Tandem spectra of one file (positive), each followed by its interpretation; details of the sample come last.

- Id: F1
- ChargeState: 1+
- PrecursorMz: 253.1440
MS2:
87.0443, 450 = C4H7O2+
117.0548, 999 = C5H9O3+
119.0857, 620 = C9H11+
133.1014, 674
147.1170, 446 = C11H15+
161.0600, 537
161.0963, 619 = C11H13O+ (C3H8O3 lost)
175.1120, 625 = C12H15O+ (C2H6O3 lost)
193.1224, 606 = C12H17O2+ (C2H4O2 lost)
221.1172, 493 = C13H17O3+ (CH4O lost)
Call: C14H21O4+; most likely C14H20O4 as [M+H]+. No structure assigned. Eluted at 6.6 min.

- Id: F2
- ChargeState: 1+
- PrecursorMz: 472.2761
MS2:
89.0599, 245 = C4H9O2+
101.0599, 166 = C5H9O2+
103.0755, 280 = C5H11O2+
113.0598, 152 = C6H9O2+
117.0548, 638 = C5H9O3+
117.0911, 164 = C6H13O2+
131.0704, 999 = C6H11O3+
133.0860, 96
145.0861, 139 = C7H13O3+
161.1174, 99 = C8H17O3+
Call: C20H42NO11+; most likely C20H38O11 as [M+NH4]+. No structure assigned. Likely class: Carboxylic acids and derivatives. Eluted at 6.4 min.
Possible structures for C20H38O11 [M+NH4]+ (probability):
CCOC(=O)CCOCCOCCOCCOCCOCCOCCOCC(=O)OC (17%)
COC(=O)CCOCCOCCOCCOCCOCCOCCOCCC(=O)OC (16%)
CCOC(=O)COCCOCCOCCOCCOCCOCCOCC(=O)OCC (9%)
other (58%)

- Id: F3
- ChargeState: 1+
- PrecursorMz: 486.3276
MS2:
89.0599, 72 = C4H9O2+
103.0755, 294 = C5H11O2+
117.0548, 999 = C5H9O3+
117.0912, 138 = C6H13O2+
127.0755, 63 = C7H11O2+
131.0705, 386 = C6H11O3+
143.1069, 56 = C8H15O2+
145.0862, 287 = C7H13O3+
161.0812, 114 = C7H13O4+
161.1175, 107 = C8H17O3+
Call: C22H48NO10+; most likely C22H44O10 as [M+NH4]+. No structure assigned. Likely class: Carboxylic acids and derivatives. Eluted at 7.1 min.
Possible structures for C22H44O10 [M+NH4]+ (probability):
COCCOCCOCCOCCOCCOCCOCCOCCC(=O)OC(C)(C)C (16%)
CCCCOCCOCCOCCOCCOCCOCCOCCOCCC(=O)OC (11%)
CCOC(=O)CCOCCOCCOCCOCCOCCOCCOCCOC(C)C (5%)
other (68%)

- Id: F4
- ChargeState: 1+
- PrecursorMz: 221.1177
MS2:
119.0857, 530 = C9H11+
125.0963, 379 = C8H13O+ (C5H4O2 lost)
127.0157, 565
133.1014, 556
157.1226, 519
161.0600, 999 = C10H9O2+ (C3H8O lost)
161.0963, 974 = C11H13O+ (C2H4O2 lost)
189.0549, 703
203.1069, 388 = C13H15O2+ (H2O lost)
221.1175, 559 = precursor
Call: Ion formula C13H17O3+; adduct and structure open. Eluted at 6.6 min.

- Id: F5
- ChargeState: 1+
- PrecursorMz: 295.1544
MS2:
117.0548, 471 = C5H9O3+
119.0857, 440 = C9H11+
133.1014, 496
147.1171, 479 = C11H15+
175.1119, 586 = C12H15O+
189.1276, 435 = C13H17O+
203.1067, 999 = C13H15O2+ (C3H8O3 lost)
217.1227, 838 = C14H17O2+ (C2H6O3 lost)
235.1328, 557 = C14H19O3+ (C2H4O2 lost)
263.1284, 609 = C15H19O4+ (CH4O lost)
Call: Ion formula C16H23O5+; adduct and structure open. Eluted at 7.5 min.

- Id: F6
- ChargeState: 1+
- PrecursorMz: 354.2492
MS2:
89.0599, 999 = C4H9O2+
103.0755, 505 = C5H11O2+
115.1119, 775 = C7H15O+
117.0911, 126 = C6H13O2+
131.1068, 182 = C7H15O2+
147.1018, 415 = C7H15O3+
159.1382, 478 = C9H19O2+
173.1539, 283 = C10H21O2+
205.1438, 165 = C10H21O4+
337.2590, 377
Call: C16H36NO7+; most likely C16H32O7 as [M+NH4]+. No structure assigned. Eluted at 8.0 min.

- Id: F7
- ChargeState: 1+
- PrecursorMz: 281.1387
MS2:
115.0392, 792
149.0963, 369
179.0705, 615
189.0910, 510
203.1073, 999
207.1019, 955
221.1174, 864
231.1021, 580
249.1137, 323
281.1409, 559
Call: No annotation. Eluted at 6.9 min.

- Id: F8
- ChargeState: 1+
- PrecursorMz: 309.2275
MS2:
83.0858, 49 = C6H11+
87.0443, 43 = C4H7O2+
89.0599, 999 = C4H9O2+
101.0963, 170 = C6H13O+
103.0755, 38
113.0598, 43 = C6H9O2+
117.0911, 31
133.0861, 49
145.1225, 246 = C8H17O2+
177.1124, 44 = C8H17O4+
Call: C15H33O6+; most likely C15H32O6 as [M+H]+. No structure assigned. Likely class: Organooxygen compounds. Eluted at 6.4 min.

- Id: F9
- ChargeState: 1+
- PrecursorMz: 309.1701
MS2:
171.1170, 384 = C13H15+
189.1276, 584 = C13H17O+
203.1435, 389 = C14H19O+
213.1278, 373 = C15H17O+ (C2H8O4 lost)
217.1227, 634 = C14H17O2+ (C3H8O3 lost)
231.1384, 999 = C15H19O2+ (C2H6O3 lost)
249.1487, 470 = C15H21O3+ (C2H4O2 lost)
259.1334, 624 = C16H19O3+ (CH6O2 lost)
277.1440, 566 = C16H21O4+ (CH4O lost)
309.1687, 813 = precursor
Call: Ion formula C17H25O5+; adduct and structure open. Eluted at 7.3 min.

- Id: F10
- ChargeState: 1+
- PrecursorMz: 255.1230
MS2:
107.0856, 204 = C8H11+
117.0548, 999 = C5H9O3+
121.0649, 258 = C8H9O+
121.1013, 234 = C9H13+
145.1013, 219 = C11H13+
149.0963, 299 = C10H13O+
163.1119, 274 = C11H15O+ (C2H4O4 lost)
191.1068, 301 = C12H15O2+ (CH2O2 + H2O lost)
195.1383, 198
205.1225, 205
Call: Ion formula C13H19O5+; adduct and structure open. Eluted at 7.7 min.

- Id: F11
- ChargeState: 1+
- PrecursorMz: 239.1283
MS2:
105.0337, 999 = C7H5O+
119.0857, 293 = C9H11+
133.1013, 324
161.0964, 365 = C11H13O+ (C2H6O3 lost)
161.1327, 161 = C12H17+ (CH2O4 lost)
163.0756, 844 = C10H11O2+ (C3H8O2 lost)
179.1069, 323 = C11H15O2+ (C2H4O2 lost)
193.1225, 177 = C12H17O2+ (CH2O2 lost)
207.1021, 250 = C12H15O3+ (CH4O lost)
221.1537, 177
Call: C13H19O4+; most likely C13H18O4 as [M+H]+. No structure assigned. Likely class: Benzene and substituted derivatives. Eluted at 7.5 min.

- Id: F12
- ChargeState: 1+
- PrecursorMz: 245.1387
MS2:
93.0700, 783 = C7H9+
107.0857, 338 = C8H11+
117.0700, 273 = C9H9+
125.0963, 420 = C8H13O+
135.0806, 979 = C9H11O+
149.1327, 442 = C11H17+ (CH4O5 lost)
153.0912, 858 = C9H13O2+ (C3H8O3 lost)
163.0756, 779 = C10H11O2+ (C2H10O3 lost)
199.0965, 999 = C10H15O4+ (C2H6O lost)
213.1122, 412 = C11H17O4+ (CH4O lost)
Call: C12H21O5+; most likely C12H20O5 as [M+H]+. No structure assigned. Eluted at 7.6 min.

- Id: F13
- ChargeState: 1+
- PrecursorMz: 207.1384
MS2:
105.0701, 180 = C8H9+
119.0858, 201 = C9H11+ (C4H8O2 lost)
133.1014, 224
147.0810, 292 = C10H11O+ (C3H8O lost)
147.1171, 283 = C11H15+ (C2H4O2 lost)
161.0965, 104 = C11H13O+ (C2H6O lost)
161.1328, 164 = C12H17+ (CH2O2 lost)
189.0912, 122
189.1277, 119 = C13H17O+ (H2O lost)
207.1383, 999 = precursor
Call: Ion formula C13H19O2+; adduct and structure open. Eluted at 7.4 min.

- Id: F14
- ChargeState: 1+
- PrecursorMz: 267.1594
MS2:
119.0857, 243 = C9H11+
133.1013, 218
147.1170, 182 = C11H15+
161.0964, 190 = C11H13O+
163.0756, 364 = C10H11O2+
189.1276, 429 = C13H17O+ (C2H6O3 lost)
207.1380, 411 = C13H19O2+ (C2H4O2 lost)
217.1227, 360 = C14H17O2+ (CH6O2 lost)
235.1332, 999 = C14H19O3+ (CH4O lost)
249.1489, 203 = C15H21O3+ (H2O lost)
Call: Ion formula C15H23O4+; adduct and structure open. Eluted at 6.9 min.

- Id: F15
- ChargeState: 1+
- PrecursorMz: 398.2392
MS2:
83.0858, 61 = C6H11+
101.0962, 134 = C6H13O+
103.0755, 188 = C5H11O2+
117.0548, 999 = C5H9O3+
117.0911, 70 = C6H13O2+
131.1069, 419 = C7H15O2+
161.0812, 55 = C7H13O4+
189.1487, 53 = C10H21O3+
203.1279, 105 = C10H19O4+
307.1391, 75
Call: C17H36NO9+; most likely C17H32O9 as [M+NH4]+. No structure assigned. Likely class: Carboxylic acids and derivatives. Eluted at 7.6 min.

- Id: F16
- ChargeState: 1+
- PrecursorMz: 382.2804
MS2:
87.0806, 24
97.0649, 195 = C6H9O+
115.0755, 999 = C6H11O2+
117.0547, 128 = C5H9O3+
117.0911, 116 = C6H13O2+
131.0705, 23
173.1175, 42 = C9H17O3+
175.1331, 39
Call: C18H40NO7+; most likely C18H36O7 as [M+NH4]+. No structure assigned. Likely class: Organooxygen compounds. Eluted at 6.4 min.
Possible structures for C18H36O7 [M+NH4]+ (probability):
CC(O)COC(C)COC(C)COC(C)COC(C)COCC1CO1 (in silico) (7%)
CC(O)COC(C)COCC(C)OCC(C)OCC1COC(C)(C)O1 (4%)
CC(=O)COCC(C)OCC(C)OCC(C)OCC(C)OCC(C)O (in silico) (3%)
other (86%)

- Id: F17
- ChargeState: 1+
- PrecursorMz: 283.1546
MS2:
131.0857, 536 = C10H11+
145.1014, 786 = C11H13+
159.1170, 526 = C12H15+
163.1120, 549 = C11H15O+
173.0964, 527 = C12H13O+
191.1068, 877 = C12H15O2+ (C3H8O3 lost)
205.1226, 999 = C13H17O2+ (C2H6O3 lost)
223.1326, 607 = C13H19O3+ (C2H4O2 lost)
233.1176, 623 = C14H17O3+ (CH6O2 lost)
251.1284, 829 = C14H19O4+ (CH4O lost)
Call: C15H23O5+; most likely C15H22O5 as [M+H]+. No structure assigned. Eluted at 7.5 min.

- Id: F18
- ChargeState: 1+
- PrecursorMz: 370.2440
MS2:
87.0443, 157 = C4H7O2+
89.0599, 630 = C4H9O2+
101.0963, 160 = C6H13O+
103.0391, 999 = C4H7O3+
103.0755, 326 = C5H11O2+
133.0860, 113
145.1225, 347 = C8H17O2+
147.0654, 100 = C6H11O4+
147.1017, 292 = C7H15O3+
353.2179, 141 = C16H33O8+ (NH3 lost)
Call: C16H36NO8+; most likely C16H32O8 as [M+NH4]+. No structure assigned. Eluted at 6.2 min.
Possible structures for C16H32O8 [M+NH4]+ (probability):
CCCCOCCOCCOCCOCCOCCOCC(=O)O (43%)
other (57%)

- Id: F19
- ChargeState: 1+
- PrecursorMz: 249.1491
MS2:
135.1169, 223 = C10H15+
153.1276, 230 = C10H17O+ (C5H4O2 lost)
175.1115, 217 = C12H15O+ (C3H6O2 lost)
189.0911, 259 = C12H13O2+ (C3H8O lost)
189.1275, 305 = C13H17O+ (C2H4O2 lost)
203.1078, 203 = C13H15O2+ (C2H6O lost)
203.1433, 317 = C14H19O+ (CH2O2 lost)
231.1024, 260
231.1382, 369 = C15H19O2+ (H2O lost)
249.1479, 999 = precursor
Call: Ion formula C15H21O3+; adduct and structure open. Eluted at 7.5 min.

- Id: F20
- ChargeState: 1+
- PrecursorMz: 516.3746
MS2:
75.0444, 383 = C3H7O2+
89.0599, 414 = C4H9O2+
115.0756, 596 = C6H11O2+
117.0548, 279 = C5H9O3+
117.0912, 398 = C6H13O2+
129.0912, 422 = C7H13O2+
133.0861, 999
141.0912, 258 = C8H13O2+
173.1175, 451 = C9H17O3+
191.1281, 387 = C9H19O4+
Call: C24H54NO10+; most likely C24H50O10 as [M+NH4]+. No structure assigned. Eluted at 6.3 min.

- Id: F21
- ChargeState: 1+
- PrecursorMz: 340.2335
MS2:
89.0598, 318 = C4H9O2+
90.0631, 87
117.0547, 503 = C5H9O3+
117.0910, 81 = C6H13O2+
129.0911, 51 = C7H13O2+
131.0704, 999 = C6H11O3+
133.0860, 92
134.0893, 40
145.0860, 101 = C7H13O3+
323.2066, 46 = C15H31O7+ (NH3 lost)
Call: C15H34NO7+; most likely C15H30O7 as [M+NH4]+. No structure assigned. Eluted at 6.0 min.

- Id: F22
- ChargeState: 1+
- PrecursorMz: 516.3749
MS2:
87.0443, 31
89.0599, 52 = C4H9O2+
103.0392, 52 = C4H7O3+
103.0755, 999 = C5H11O2+
117.0548, 31
117.0912, 30
131.0705, 25
147.1018, 161 = C7H15O3+
161.1175, 123 = C8H17O3+
205.1436, 26
Call: C24H54NO10+; most likely C24H50O10 as [M+NH4]+. No structure assigned. Likely class: Organooxygen compounds. Eluted at 6.9 min.

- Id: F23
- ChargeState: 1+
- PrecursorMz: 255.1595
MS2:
107.0856, 305 = C8H11+
121.1013, 463 = C9H13+
135.1169, 317 = C10H15+
145.1013, 434 = C11H13+
149.0963, 532 = C10H13O+
163.1119, 999 = C11H15O+ (C3H8O3 lost)
181.1224, 323 = C11H17O2+ (C3H6O2 lost)
191.1068, 971 = C12H15O2+ (C2H8O2 lost)
195.1381, 426 = C12H19O2+ (C2H4O2 lost)
205.1226, 296 = C13H17O2+ (CH6O2 lost)
Call: Ion formula C14H23O4+; adduct and structure open. Eluted at 7.3 min.

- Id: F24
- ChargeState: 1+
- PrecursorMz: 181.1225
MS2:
81.0701, 25 = C6H9+
93.0700, 68 = C7H9+ (C4H8O2 lost)
95.0856, 58 = C7H11+ (C4H6O2 lost)
107.0856, 157 = C8H11+ (C3H6O2 lost)
121.1013, 138 = C9H13+ (C2H4O2 lost)
135.1169, 224 = C10H15+ (CH2O2 lost)
139.0755, 41 = C8H11O2+ (C3H6 lost)
145.1013, 55 = C11H13+ (2 H2O lost)
163.1119, 186 = C11H15O+ (H2O lost)
181.1224, 999 = precursor
Call: C11H16O2, seen as [M+H]+. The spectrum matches Dihydroactinidiolide, O=C1C=C2C(C)(C)CCCC2(C)O1 (MSI level 2). A positional isomer or stereoisomer could give the same spectrum. (Organoheterocyclic compounds > Benzofurans). Eluted at 7.8 min.

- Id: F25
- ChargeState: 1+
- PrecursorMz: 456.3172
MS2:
87.0443, 64 = C4H7O2+
117.0548, 129 = C5H9O3+
117.0911, 110 = C6H13O2+
129.0912, 32
131.0704, 999 = C6H11O3+
141.0912, 46 = C8H13O2+
145.0861, 539 = C7H13O3+
175.0969, 28
175.1332, 41 = C9H19O3+
189.1124, 37
Call: C21H46NO9+; most likely C21H42O9 as [M+NH4]+. No structure assigned. Eluted at 7.7 min.

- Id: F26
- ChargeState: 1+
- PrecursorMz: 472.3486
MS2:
87.0443, 48 = C4H7O2+
89.0235, 123 = C3H5O3+
89.0599, 49 = C4H9O2+
103.0755, 999 = C5H11O2+
117.0548, 50 = C5H9O3+
117.0911, 34
129.0548, 47 = C6H9O3+
129.0912, 44 = C7H13O2+
147.1018, 90 = C7H15O3+
161.1175, 142 = C8H17O3+
Call: C22H50NO9+; most likely C22H46O9 as [M+NH4]+. No structure assigned. Likely class: Organooxygen compounds. Eluted at 6.9 min.

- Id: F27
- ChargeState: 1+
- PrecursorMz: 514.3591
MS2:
101.0599, 55 = C5H9O2+
103.0755, 146 = C5H11O2+
115.0756, 50 = C6H11O2+
117.0548, 112 = C5H9O3+
117.0912, 100 = C6H13O2+
131.0705, 999 = C6H11O3+
175.1332, 43 = C9H19O3+
189.1125, 52 = C9H17O4+
Call: C24H52NO10+; most likely C24H48O10 as [M+NH4]+. No structure assigned. Likely class: Organooxygen compounds. Eluted at 7.8 min.
Possible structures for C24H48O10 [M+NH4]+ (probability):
CC(O)COC(C)COC(C)COC(C)COC(C)COC(C)COC(C)COC(C)C(=O)O (in silico) (13%)
CC(O)COC(C)COC(C)COC(C)COC(C)COC(C)COC(C)COCCC(=O)O (10%)
CC(O)COC(C)COC(C)COC(C)C(=O)OC(C)COC(C)COC(C)COC(C)CO (4%)
other (73%)

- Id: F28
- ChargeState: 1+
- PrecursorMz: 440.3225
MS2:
87.0806, 26
97.0649, 207 = C6H9O+
99.0805, 21
115.0755, 999 = C6H11O2+
117.0547, 60 = C5H9O3+
117.0911, 174 = C6H13O2+
131.0704, 58 = C6H11O3+
173.1176, 43 = C9H17O3+
175.1331, 71 = C9H19O3+
233.1754, 20
Call: C21H46NO8+; most likely C21H42O8 as [M+NH4]+. No structure assigned. Likely class: Organooxygen compounds. Eluted at 7.3 min.
Possible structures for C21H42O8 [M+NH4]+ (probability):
CC(O)COC(C)COC(C)COC(C)COC(C)COC(C)COCC1CO1 (in silico) (13%)
other (87%)

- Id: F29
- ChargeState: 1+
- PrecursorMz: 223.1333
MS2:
107.0857, 396 = C8H11+
121.1013, 346 = C9H13+
135.1169, 380 = C10H15+ (C3H4O3 lost)
145.1014, 702 = C11H13+ (C2H6O3 lost)
149.0963, 781 = C10H13O+ (C3H6O2 lost)
163.0756, 490 = C10H11O2+ (C3H8O lost)
163.1119, 999 = C11H15O+ (C2H4O2 lost)
191.1068, 859 = C12H15O2+ (CH4O lost)
205.0862, 822
223.1335, 506 = precursor
Call: Ion formula C13H19O3+; adduct and structure open. Eluted at 7.5 min.

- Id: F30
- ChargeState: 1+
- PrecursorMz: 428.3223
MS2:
89.0599, 924 = C4H9O2+
101.0599, 999 = C5H9O2+
103.0755, 763 = C5H11O2+
107.0857, 152 = C8H11+
115.0756, 159 = C6H11O2+
115.1120, 235 = C7H15O+
133.0861, 558
159.1382, 878 = C9H19O2+
177.1125, 292 = C8H17O4+
195.1230, 254 = C8H19O5+
Call: C20H46NO8+; most likely C20H42O8 as [M+NH4]+. No structure assigned. Likely class: Organooxygen compounds. Eluted at 7.6 min.
Possible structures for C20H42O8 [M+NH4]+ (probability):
CCC(C)COCCOCCOCCOCCOCCOCCOCCOC (7%)
CCCCCOCCOCCOCCOCCOCCOCCOCCOC (6%)
other (87%)

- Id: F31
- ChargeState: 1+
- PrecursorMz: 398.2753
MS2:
101.0599, 51 = C5H9O2+
103.0755, 152 = C5H11O2+
115.0756, 585 = C6H11O2+
117.0548, 995 = C5H9O3+
117.0911, 78 = C6H13O2+
127.0755, 86 = C7H11O2+
131.0704, 999 = C6H11O3+
161.0811, 128 = C7H13O4+
189.1123, 40
249.1333, 34
Call: C18H40NO8+; most likely C18H36O8 as [M+NH4]+. No structure assigned. Eluted at 6.4 min.

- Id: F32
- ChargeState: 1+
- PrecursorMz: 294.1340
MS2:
84.0445, 340 = C4H6NO+
91.0543, 307 = C7H7+
98.0601, 202 = C5H8NO+
116.0706, 493 = C5H10NO2+
144.0656, 999 = C6H10NO3+
158.0813, 112 = C7H12NO3+
159.0654, 36
176.0918, 202 = C7H14NO4+
234.1127, 121 = C13H16NO3+ (C2H4O2 lost)
262.1075, 39
Call: Ion formula C15H20NO5+; adduct and structure open. Likely class: Carboxylic acids and derivatives. Eluted at 6.5 min.

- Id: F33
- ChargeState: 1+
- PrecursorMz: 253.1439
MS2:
119.0857, 639 = C9H11+
133.1014, 999
147.1171, 800 = C11H15+
161.0964, 572 = C11H13O+ (C3H8O3 lost)
175.1120, 662 = C12H15O+ (C2H6O3 lost)
193.1226, 862 = C12H17O2+ (C2H4O2 lost)
207.1383, 677 = C13H19O2+ (CH2O2 lost)
221.1178, 584 = C13H17O3+ (CH4O lost)
235.1328, 696 = C14H19O3+ (H2O lost)
253.1433, 513 = precursor
Call: C14H21O4+; most likely C14H20O4 as [M+H]+. No structure assigned. Eluted at 7.5 min.

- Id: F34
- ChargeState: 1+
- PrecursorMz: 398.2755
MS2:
87.0442, 43 = C4H7O2+
117.0548, 176 = C5H9O3+
117.0911, 104 = C6H13O2+
127.0756, 37
131.0704, 999 = C6H11O3+
145.0861, 389 = C7H13O3+
175.0968, 47 = C8H15O4+
175.1330, 37
189.1124, 26
381.2490, 21
Call: C18H40NO8+; most likely C18H36O8 as [M+NH4]+. No structure assigned. Eluted at 6.9 min.

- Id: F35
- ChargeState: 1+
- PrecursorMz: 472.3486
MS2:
87.0442, 58 = C4H7O2+
89.0599, 212 = C4H9O2+
103.0755, 244 = C5H11O2+
117.0548, 999 = C5H9O3+
117.0911, 127 = C6H13O2+
131.0704, 550 = C6H11O3+
145.0861, 156 = C7H13O3+
147.1017, 90 = C7H15O3+
161.0812, 65 = C7H13O4+
161.1174, 81 = C8H17O3+
Call: C22H50NO9+; most likely C22H46O9 as [M+NH4]+. No structure assigned. Likely class: Organooxygen compounds. Eluted at 6.4 min.

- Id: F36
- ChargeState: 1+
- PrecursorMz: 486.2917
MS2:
83.0858, 30
89.0599, 53 = C4H9O2+
101.0599, 32
115.0756, 273 = C6H11O2+
117.0548, 999 = C5H9O3+
131.0705, 28
133.0861, 39
155.1069, 36
161.0811, 127 = C7H13O4+
486.2931, 33 = precursor
Call: C21H44NO11+; most likely C21H40O11 as [M+NH4]+. No structure assigned. Likely class: Carboxylic acids and derivatives. Eluted at 6.9 min.
Possible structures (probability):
C=COCCOCCOCCOCCOCCOCCOCCOCCOCC(=O)OC as [M+NH4]+ (50%)
COC(=O)COCCOCCOCCOCCOCCOCCOCCOCCOCCN as [M+H]+ (5%)
other (45%)

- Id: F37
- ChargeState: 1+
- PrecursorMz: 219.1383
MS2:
105.0700, 57 = C8H9+
117.0700, 210 = C9H9+
121.0649, 189 = C8H9O+ (C6H10O lost)
131.0856, 87 = C10H11+ (C4H8O2 lost)
159.0810, 89 = C11H11O+ (C3H8O lost)
159.1170, 999 = C12H15+ (C2H4O2 lost)
177.0911, 543 = C11H13O2+ (C3H6 lost)
187.0755, 62
191.1067, 85 = C12H15O2+ (C2H4 lost)
219.1379, 138 = precursor
Call: Ion formula C14H19O2+; adduct and structure open. Eluted at 7.9 min.

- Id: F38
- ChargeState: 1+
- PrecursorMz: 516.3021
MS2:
101.0598, 535 = C5H9O2+
117.0547, 999 = C5H9O3+
161.0810, 100 = C7H13O4+
516.3025, 27 = precursor
Call: C22H46NO12+; most likely C22H42O12 as [M+NH4]+. No structure assigned. Likely class: Carboxylic acids and derivatives. Eluted at 6.2 min.
Possible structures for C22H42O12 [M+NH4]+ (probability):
CCOC(=O)CCOCCOCCOCCOCCOCCOCCOCCOCC(=O)OC (6%)
COC(=O)COCCOCCOCCOCCOCCOCCOCCOCCOCC(C)=O (in silico) (5%)
COC(=O)CCCOCCOCCOCCOCCOCCOCCOCCOCC(=O)OC (in silico) (3%)
other (86%)

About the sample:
Source given for the study: environmental samples
Instrument: Q Exactive
This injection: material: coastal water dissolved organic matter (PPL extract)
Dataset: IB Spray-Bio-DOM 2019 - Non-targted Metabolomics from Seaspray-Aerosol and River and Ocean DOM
